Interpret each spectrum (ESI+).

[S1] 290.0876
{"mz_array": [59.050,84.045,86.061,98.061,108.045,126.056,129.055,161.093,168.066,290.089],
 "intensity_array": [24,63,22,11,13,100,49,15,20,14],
 "label": ["C3H7O+","C4H6NO+","C4H8NO+","C5H8NO+","C6H6NO+","C6H8NO2+","C6H9O3+","","C8H10NO3+","C11H16NO8+ precursor"]}
Tentative composition C11H16NO8+. tR 4.5 min.
Chance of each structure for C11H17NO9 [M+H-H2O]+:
CC(=O)N(C(=O)CC(=O)O)C1C(O)OC(CO)C(O)C1O (16%)
CC(=O)NC1C(O)OC(COC(=O)CC(=O)O)C(O)C1O (in silico) (9%)
none of these (75%)

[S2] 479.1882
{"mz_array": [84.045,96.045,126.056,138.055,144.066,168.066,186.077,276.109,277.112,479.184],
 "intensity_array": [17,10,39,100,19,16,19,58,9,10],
 "label": ["C4H6NO+","C5H6NO+","C6H8NO2+","C7H8NO2+","C6H10NO3+","C8H10NO3+","C8H12NO4+","C11H18NO7+","",""]}
Ion formula C19H31N2O12+; adduct and structure open. Class: Organooxygen compounds. tR 4.5 min.

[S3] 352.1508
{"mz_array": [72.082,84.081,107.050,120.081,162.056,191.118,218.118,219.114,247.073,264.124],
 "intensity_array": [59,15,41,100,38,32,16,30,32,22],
 "label": ["C4H10N+","C5H10N+","C7H7O+","C8H10N+","C9H8NO2+","C11H15N2O+","C13H16NO2+","C12H15N2O2+","C12H11N2O4+","C14H18NO4+ loss of C2H4N2O2"]}
Ion C16H22N3O6+, likely [M+H]+ of C16H21N3O6; structure open. tR 4.4 min.

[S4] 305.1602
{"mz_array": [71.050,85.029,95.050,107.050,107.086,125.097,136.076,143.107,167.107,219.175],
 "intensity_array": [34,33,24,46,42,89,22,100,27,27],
 "label": ["C4H7O+","C4H5O2+","C6H7O+","C7H7O+","C8H11+","C8H13O+","","C8H15O2+","C10H15O2+",""]}
Tentative composition C14H25O7+. tR 4.5 min.

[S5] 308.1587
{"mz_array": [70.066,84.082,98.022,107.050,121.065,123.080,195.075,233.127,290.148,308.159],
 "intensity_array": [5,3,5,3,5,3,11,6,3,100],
 "label": ["C4H8N+","C5H10N+","C2H5NNaO2+","C7H7O+","C8H9O+","C8H11O+","C7H12N2NaO3+","C11H18N2NaO2+ loss of C2H5NO2","","C13H23N3NaO4+ precursor"]}
Ion C13H23N3NaO4+, likely [M+Na]+ of C13H23N3O4; structure open. Class: Carboxylic acids and derivatives. tR 4.4 min.

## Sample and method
Source: Cyrtopodium glutiniferum
MS platform: Q Exactive Plus
Preparation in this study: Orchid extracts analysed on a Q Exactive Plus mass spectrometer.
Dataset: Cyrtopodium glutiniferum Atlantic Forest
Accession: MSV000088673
